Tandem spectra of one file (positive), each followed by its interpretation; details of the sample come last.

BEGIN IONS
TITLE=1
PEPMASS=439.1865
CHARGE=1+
95.0855 61 C7H11+
97.0648 65 C6H9O+
99.0440 55 C5H7O2+
107.0855 47 C8H11+
109.0647 59 C7H9O+
113.0596 55 C6H9O2+
119.0856 47 C9H11+
121.1011 55
123.0804 68
202.0777 417
241.1221 52 C16H17O2+
243.1128 109 C14H15N2O2+
287.1277 75 C17H19O4+
305.1285 64 C19H17N2O2+
311.1391 83 C18H19N2O3+
323.1389 595 C19H19N2O3+
329.1388 63 C19H21O5+
337.1547 124 C20H21N2O3+
347.1389 46 C21H19N2O3+
347.1508 57
361.1537 164 C22H21N2O3+
365.1494 999 C21H21N2O4+
379.1630 49
389.1493 65 C23H21N2O4+
397.1760 405 C22H25N2O5+
407.1578 102
421.1752 203 C24H25N2O5+
439.1890 285 precursor
END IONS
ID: Likely formula C24H26N2O6 ([M+H]+, ion C24H27N2O6+). Elutes at 7.8 min.

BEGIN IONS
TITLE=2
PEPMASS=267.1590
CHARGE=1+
95.0855 445 C7H11+
97.0647 290 C6H9O+
107.0854 343 C8H11+
109.0647 516 C7H9O+
109.1011 431 C8H13+
113.0596 349
119.0854 398 C9H11+
121.1011 517
123.0804 821
133.1011 418 C10H13+
137.0961 323 C9H13O+
145.1011 347 C11H13+
161.0960 421 C11H13O+
163.1117 300 C11H15O+
165.0910 464 C10H13O2+
165.1273 911 C11H17O+
169.0858 429 C9H13O3+
189.0909 402 C12H13O2+
189.1273 313 C13H17O+
193.0859 375 C11H13O3+
202.0777 329
207.1014 431 C12H15O3+
207.1379 399 C13H19O2+
209.1172 355 C12H17O3+
221.1171 358 C13H17O3+
235.1328 304
249.1484 761 C15H21O3+
267.1589 999 precursor
END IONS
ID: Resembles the [M+H]+ spectrum of parthenolide (C=C1C(=O)OC2C1CCC(C)=CCCC1(C)OC21, m/z 249.1485); the precursor differs by +H2O. (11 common, 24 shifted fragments) Ion formula C15H23O4+. Treat the relationship as a lead only. Elutes at 8.0 min.

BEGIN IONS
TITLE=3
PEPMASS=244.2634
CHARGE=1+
55.0543 11 C4H7+
57.0699 192 C4H9+
62.0601 242 C2H8NO+
69.0699 13 C5H9+
71.0855 162 C5H11+
81.0698 14 C6H9+
83.0855 25 C6H11+
85.1012 98 C6H13+
95.0855 16 C7H11+
97.0648 13
97.1012 12 C7H13+
107.0855 16
121.1011 20
123.0804 15
149.0961 14
149.1324 11
163.1481 20
167.1067 22
180.1746 17
181.1588 16
185.0961 13
194.1257 13
202.0777 96
209.1535 54
217.1225 12
226.1802 63
227.1641 19
244.2634 999 precursor
END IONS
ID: Likely formula C15H33NO ([M+H]+, ion C15H34NO+). Elutes at 8.0 min.

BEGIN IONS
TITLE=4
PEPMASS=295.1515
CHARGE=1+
81.0699 24 C6H9+
95.0491 135 C6H7O+
95.0855 29 C7H11+
107.0855 32 C8H11+
109.0647 25 C7H9O+
109.1011 31 C8H13+
111.0440 32 C6H7O2+
119.0854 25 C9H11+
121.1012 32
123.0804 65
133.1011 33 C10H13+
135.1168 36 C10H15+
137.0597 48 C8H9O2+
137.0961 30 C9H13O+
147.0804 29 C10H11O+
147.1168 32 C11H15+
161.0960 27 C11H13O+
163.1116 29 C11H15O+
175.1117 32 C12H15O+
202.0777 108
203.1066 26 C13H15O2+
217.1224 26 C14H17O2+
221.1536 36 C14H21O2+
235.1328 40 C14H19O3+
263.1281 26
263.1641 73
277.1798 50
295.1516 999 precursor
END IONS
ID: Ion formula C14H24NaO5+; adduct and structure open. This ion alone may not settle the call. Elutes at 8.2 min.

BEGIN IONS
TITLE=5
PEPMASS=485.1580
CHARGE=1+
67.0542 266 C5H7+
69.0699 165 C5H9+
81.0699 427 C6H9+
83.0855 178 C6H11+
85.1012 168 C6H13+
93.0698 229 C7H9+
95.0855 584 C7H11+
97.0648 192 C6H9O+
101.0596 130 C5H9O2+
107.0855 262 C8H11+
109.0648 147 C7H9O+
109.1011 201 C8H13+
113.0960 210 C7H13O+
119.0855 139 C9H11+
121.1011 254
123.0416 177
123.0804 188
123.1168 127 C9H15+
131.0889 154
133.1011 141 C10H13+
135.1168 159 C10H15+
147.1168 162 C11H15+
202.0777 511
277.2162 138
291.2318 263
293.2476 288
339.2352 178
485.1587 999 precursor
END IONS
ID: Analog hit: syringaresinol | COc1cc(C2OCC3C(c4cc(OC)c(O)c(OC)c4)OCC23)cc(OC)c1O | [M+K]+ | delta +28.0313 | +C2H4. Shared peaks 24, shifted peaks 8. Likely C24H30O8, observed as [M+K]+. Treat the relationship as a lead only. Elutes at 8.4 min.

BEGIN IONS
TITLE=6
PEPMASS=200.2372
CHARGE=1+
57.0335 32
57.0699 828 C4H9+
59.0492 49
67.0543 61
69.0699 45 C5H9+
71.0492 45
71.0855 722 C5H11+
74.0964 42 C4H12N+
81.0699 120
83.0855 39 C6H11+
85.1012 417 C6H13+
88.0757 38
95.0855 62
97.0648 33
102.0913 30
122.1045 43
123.0803 33
123.1168 129
124.0838 29
145.1012 48
158.1047 35
159.0805 30
159.1169 36
169.0648 34
172.1203 33
173.0961 58
183.0805 159
200.2373 999 precursor
END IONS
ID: Ion formula C13H30N+; adduct and structure open. Elutes at 8.4 min.

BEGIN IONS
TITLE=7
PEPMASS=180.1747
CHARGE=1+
55.0542 41 C4H7+
57.0699 23 C4H9+
67.0543 27 C5H7+
69.0699 31 C5H9+
79.0542 45 C6H7+
81.0699 83 C6H9+
82.0651 22 C5H8N+
83.0855 40 C6H11+
84.0808 34 C5H10N+
93.0699 48 C7H9+
95.0855 69 C7H11+
96.0807 34 C6H10N+
97.1012 26 C7H13+
98.0963 27 C6H12N+
107.0855 86 C8H11+
109.1011 26 C8H13+
110.0964 29 C7H12N+
121.0647 23
121.1011 103
123.0804 70
124.1120 39 C8H14N+
134.1045 19
138.0914 30
138.0994 40
138.1277 21 C9H16N+
162.1358 21
163.1481 56 C12H19+
180.1747 999 precursor
END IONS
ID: Ion formula C12H22N+; adduct and structure open. Elutes at 8.5 min.

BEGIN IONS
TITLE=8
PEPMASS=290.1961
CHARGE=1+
67.0542 34
109.1011 89 C8H13+
111.0440 216 C6H7O2+
111.0804 36 C7H11O+
115.0389 42
121.1011 43
135.1168 45 C10H15+
145.1011 40 C11H13+
149.0961 32 C10H13O+
153.1274 162 C10H17O+
163.1117 250 C11H15O+
173.0960 51 C12H13O+
181.1223 429 C11H17O2+
191.1066 489 C12H15O2+
202.0777 75
209.1171 414 C12H17O3+
227.1277 999 C12H19O4+
241.1434 430
END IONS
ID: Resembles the [M+NH4]+ spectrum of 4-Oxododecanedioic acid (O=C(O)CCCCCCCC(=O)CCC(=O)O, m/z 262.1649); the precursor differs by +C2H4. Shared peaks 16, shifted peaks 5. Ion C14H28NO5+, neutral C14H24O5. Treat the relationship as a lead only. Elutes at 8.5 min.

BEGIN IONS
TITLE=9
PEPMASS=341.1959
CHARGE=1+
57.0699 999 C4H9+
69.0699 303 C5H9+
81.0699 376 C6H9+
93.0698 303 C7H9+
95.0855 682 C7H11+
97.0648 703 C6H9O+
107.0855 380 C8H11+
109.0647 474 C7H9O+
109.1011 694 C8H13+
111.0804 330 C7H11O+
113.0597 553 C6H9O2+
119.0855 374 C9H11+
121.1012 523
123.0804 699
135.0804 317 C9H11O+
137.0961 688 C9H13O+
155.0703 303 C8H11O3+
161.0961 308 C11H13O+
165.0911 708 C10H13O2+
179.1066 368 C11H15O2+
202.0777 704
207.1016 519 C12H15O3+
211.1328 468 C12H19O3+
225.1122 372 C12H17O4+
263.1642 474 C16H23O3+
291.1592 653 C17H23O4+
305.2113 300
341.1945 332 precursor
END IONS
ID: Best ion formula, uncertain: C18H29O6+. Elutes at 8.7 min.

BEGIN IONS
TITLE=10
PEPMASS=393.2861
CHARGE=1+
81.0699 59 C6H9+
95.0854 76 C7H11+
97.0648 92 C6H9O+
99.0440 84 C5H7O2+
107.0854 58 C8H11+
109.0648 68 C7H9O+
109.1011 91 C8H13+
119.0855 64 C9H11+
121.1011 84
123.0804 136
133.1011 55 C10H13+
135.0804 61 C9H11O+
137.0961 58 C9H13O+
159.1168 69 C12H15+
165.0911 53 C10H13O2+
191.1066 54 C12H15O2+
202.0777 275
241.1219 64
255.1382 66
273.1484 69
283.1328 63
301.1436 80
315.1597 62
329.1749 53
333.1699 68
361.1647 83
375.2160 53
376.2595 999 C21H34N3O3+
END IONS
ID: Best ion formula, uncertain: C21H37N4O3+. This ion alone may not settle the call. Elutes at 8.8 min.

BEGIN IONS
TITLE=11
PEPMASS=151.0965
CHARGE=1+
42.0338 170
43.0178 71 C2H3O+
45.0335 999 C2H5O+
59.0491 59 C3H7O+
67.0543 50 C5H7+
81.0699 129
89.0597 988 C4H9O2+
91.0542 35
93.0699 63
95.0855 255
105.0698 57
107.0702 39
107.0854 94
109.0647 132
109.1012 247
123.0804 193
123.1168 107
130.0862 63
133.0648 31
133.1012 45
END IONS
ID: Likely formula C6H14O4 ([M+H]+, ion C6H15O4+). Elutes at 8.9 min.
Possible structures for C6H14O4 [M+H]+ (probability): Triethylene glycol, OCCOCCOCCO 0.13; none of these 0.87

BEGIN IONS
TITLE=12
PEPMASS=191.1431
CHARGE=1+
55.0542 97 C4H7+
69.0699 227 C5H9+
81.0698 117 C6H9+
83.0855 281 C6H11+
93.0698 235 C7H9+
95.0855 411 C7H11+
97.1011 145 C7H13+
105.0698 94 C8H9+
107.0854 577 C8H11+
109.1011 326 C8H13+
117.0698 70 C9H9+
119.0855 71 C9H11+
121.0647 59 C8H9O+
121.1011 811
123.1168 71 C9H15+
131.0854 244 C10H11+
133.1011 94 C10H13+
135.0804 97 C9H11O+
135.1168 980 C10H15+
145.1011 197 C11H13+
147.1168 98 C11H15+
149.0961 196 C10H13O+
149.1324 277 C11H17+
163.1117 138 C11H15O+
163.1482 64 C12H19+
173.0961 84
173.1324 453 C13H17+
191.1430 999 precursor
END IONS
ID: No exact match. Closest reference: 3-(2-methylpropyl)-3a,4,5,6-tetrahydro-2-benzofuran-1(3h)-one, CC(C)CC1OC(=O)C2=CCCCC21 ([M+H-H2O]+ 177.1274), shifted by +14.0157 (+CH2). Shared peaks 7, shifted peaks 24. That gives C13H19O+. Probably one more CH2 (methylated form or homolog); the site is not known. The scaffold is a hypothesis. Elutes at 9.1 min.

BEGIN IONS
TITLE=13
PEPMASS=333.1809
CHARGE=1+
165.0546 999 C9H9O3+
166.0579 896
202.0777 52
END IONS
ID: Best structure, with high confidence: Isoxaben, CCC(C)(CC)c1cc(NC(=O)c2c(OC)cccc2OC)on1 (C18H24N2O4, [M+H]+). Elutes at 9.1 min.
Possible structures for C18H24N2O4 [M+H]+ (probability): Isoxaben, CCC(C)(CC)c1cc(NC(=O)c2c(OC)cccc2OC)on1 0.94; none of these 0.06

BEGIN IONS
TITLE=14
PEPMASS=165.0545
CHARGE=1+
43.0179 13 C2H3O+
67.0542 19 C5H7+
69.0699 10
79.0542 13 C6H7+
81.0699 59 C6H9+
85.0284 8 C4H5O2+
91.0542 10 C7H7+
93.0698 9 C7H9+
95.0490 10 C6H7O+
95.0855 50
105.0698 14
107.0491 8 C7H7O+
107.0855 18
109.0648 11 C7H9O+
109.1011 28
119.0855 19
121.1012 9
122.0362 17 C7H6O2+•
123.0804 58
123.1167 13
135.0441 9 C8H7O2+
137.0597 6 C8H9O2+
137.0961 14
137.1325 10
147.0804 15
147.1169 23
150.0311 108 C8H6O3+•
165.0546 999 precursor
END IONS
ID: Ion formula C9H9O3+; adduct and structure open. Elutes at 9.1 min.

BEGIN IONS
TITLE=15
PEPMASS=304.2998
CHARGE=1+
57.0699 54 C4H9+
58.0651 35 C3H8N+
69.0698 27 C5H9+
71.0855 45 C5H11+
72.0808 50 C4H10N+
81.0699 32 C6H9+
85.1012 31 C6H13+
91.0542 392 C7H7+
95.0855 31 C7H11+
97.0647 32
99.0440 26
107.0855 32 C8H11+
109.1011 27 C8H13+
111.0439 27
113.0596 49
121.1011 29
123.0804 32
123.1167 26 C9H15+
136.1120 366 C9H14N+
145.1011 39 C11H13+
199.1693 35
202.0777 71
212.2372 123 C14H30N+
230.1540 33
241.1433 30
245.1171 39
272.0998 84
304.2998 999 precursor
END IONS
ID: Ion formula C21H38N+; adduct and structure open. Elutes at 9.2 min.

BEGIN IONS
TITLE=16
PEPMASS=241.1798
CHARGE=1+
55.0543 369 C4H7+
57.0699 364 C4H9+
67.0542 321 C5H7+
69.0699 669 C5H9+
81.0699 930 C6H9+
83.0855 858 C6H11+
85.0648 310 C5H9O+
93.0699 580 C7H9+
95.0855 950 C7H11+
97.0648 473 C6H9O+
97.1012 561 C7H13+
107.0855 835 C8H11+
109.1012 579 C8H13+
111.0804 480 C7H11O+
113.0597 663
121.1012 999
123.0804 482
123.1168 268 C9H15+
125.0961 256 C8H13O+
135.1168 408 C10H15+
137.0960 270 C9H13O+
139.1118 252 C9H15O+
149.1325 301
163.1481 994 C12H19+
173.1325 294
181.1587 339 C12H21O+
202.0777 377
205.1223 264
END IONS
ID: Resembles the [M+H]+ spectrum of 5-Dodecanolide (CCCCCCCC1CCCC(=O)O1, m/z 199.1693); the precursor differs by +C2H2O. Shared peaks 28, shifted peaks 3. Likely C14H24O3, observed as [M+H]+. Most simply an acetyl group added, position undetermined. The link is tentative. Elutes at 9.3 min.

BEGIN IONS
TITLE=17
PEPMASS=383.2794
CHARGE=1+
69.0699 474 C5H9+
81.0699 232 C6H9+
83.0855 396 C6H11+
95.0855 494 C7H11+
97.0647 236 C6H9O+
97.1011 260 C7H13+
107.0855 248 C8H11+
109.0648 206 C7H9O+
109.1011 999 C8H13+
111.0804 220 C7H11O+
111.1168 307 C8H15+
113.0596 224 C6H9O2+
121.1011 391
123.0804 303
123.1168 279 C9H15+
125.0960 250 C8H13O+
135.1168 241 C10H15+
137.0961 704 C9H13O+
149.1325 249 C11H17+
155.1066 365 C9H15O2+
179.1430 207 C12H19O+
193.1587 193 C13H21O+
202.0777 431
277.2526 287 C19H33O+
319.2632 460 C21H35O2+
329.2476 471 C22H33O2+
347.2580 631 C22H35O3+
365.2688 205 C22H37O4+
END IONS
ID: Likely formula C22H38O5 ([M+H]+, ion C22H39O5+). Elutes at 9.6 min.

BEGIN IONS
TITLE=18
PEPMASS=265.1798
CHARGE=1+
69.0699 691 C5H9+
81.0699 673 C6H9+
83.0855 360 C6H11+
93.0698 346 C7H9+
95.0855 925 C7H11+
97.0648 378 C6H9O+
107.0855 567 C8H11+
109.1011 999 C8H13+
119.0855 488 C9H11+
121.1011 628
123.0804 544
123.1168 599 C9H15+
133.1012 380 C10H13+
135.0804 343 C9H11O+
135.1168 379 C10H15+
137.0961 541 C9H13O+
149.0960 351 C10H13O+
149.1325 442
159.1168 380 C12H15+
173.1325 370 C13H17+
191.1430 439 C13H19O+
202.0777 358
205.1223 422
205.1586 572
233.1172 344
233.1535 697
247.1693 461 C16H23O2+
265.1796 927 precursor
END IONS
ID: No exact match. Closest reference: Walleminone, C=C1CC(O)C(O)C(C)C(=O)CC2C1CC2(C)C ([M+H]+ 253.1798), shifted by +12.0000 (+C). 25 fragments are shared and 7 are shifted. Formula C16H24O3, [M+H]+. The scaffold is a hypothesis. Elutes at 9.6 min.

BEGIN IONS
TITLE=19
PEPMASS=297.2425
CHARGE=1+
69.0699 367 C5H9+
81.0699 252 C6H9+
83.0855 257 C6H11+
95.0855 486 C7H11+
97.1011 133 C7H13+
107.0855 221 C8H11+
109.1011 936 C8H13+
111.0804 225 C7H11O+
111.1168 194 C8H15+
121.1011 357
123.0804 122
123.1168 345 C9H15+
125.0960 121 C8H13O+
135.1168 244 C10H15+
137.0961 452 C9H13O+
137.1324 181 C10H17+
139.1117 252 C9H15O+
149.1325 439 C11H17+
151.1117 132 C10H15O+
151.1481 145 C11H19+
202.0777 219
203.1794 165
219.1743 130 C15H23O+
233.2264 209
243.2107 145
261.2213 186 C18H29O+
265.1798 159
279.2318 999 C18H31O2+
END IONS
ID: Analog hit: FA 16:1 | [M+H]+ | delta +42.0106 | +C2H2O. 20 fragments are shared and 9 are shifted. Likely C18H32O3, observed as [M+H]+. Treat the relationship as a lead only. Elutes at 9.8 min.

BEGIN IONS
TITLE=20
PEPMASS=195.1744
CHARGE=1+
57.0699 157 C4H9+
69.0335 116 C4H5O+
69.0699 186 C5H9+
81.0699 140 C6H9+
83.0491 139 C5H7O+
83.0855 181 C6H11+
85.0648 117 C5H9O+
89.0597 198
93.0699 307 C7H9+
95.0855 302 C7H11+
97.0648 145 C6H9O+
107.0855 416 C8H11+
109.0648 125 C7H9O+
109.1011 296 C8H13+
111.0804 387 C7H11O+
119.0855 264
121.1011 779
135.0804 320
135.1168 464 C10H15+
137.0961 999 C9H13O+
149.0961 210
149.1325 336 C11H17+
153.0910 342
153.1274 158 C10H17O+
159.1168 257
177.0910 134
177.1274 374
195.1743 269 precursor
END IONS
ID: Ion formula C13H23O+; adduct and structure open. Elutes at 9.8 min.

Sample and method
Source given for the study: environmental samples
Preparation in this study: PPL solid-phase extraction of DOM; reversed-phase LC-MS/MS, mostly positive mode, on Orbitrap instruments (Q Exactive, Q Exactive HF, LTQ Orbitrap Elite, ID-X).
Material: algae extract 5% in marine DOM
Extract: PPL solid-phase extraction
Method: laboratory 19
Dataset: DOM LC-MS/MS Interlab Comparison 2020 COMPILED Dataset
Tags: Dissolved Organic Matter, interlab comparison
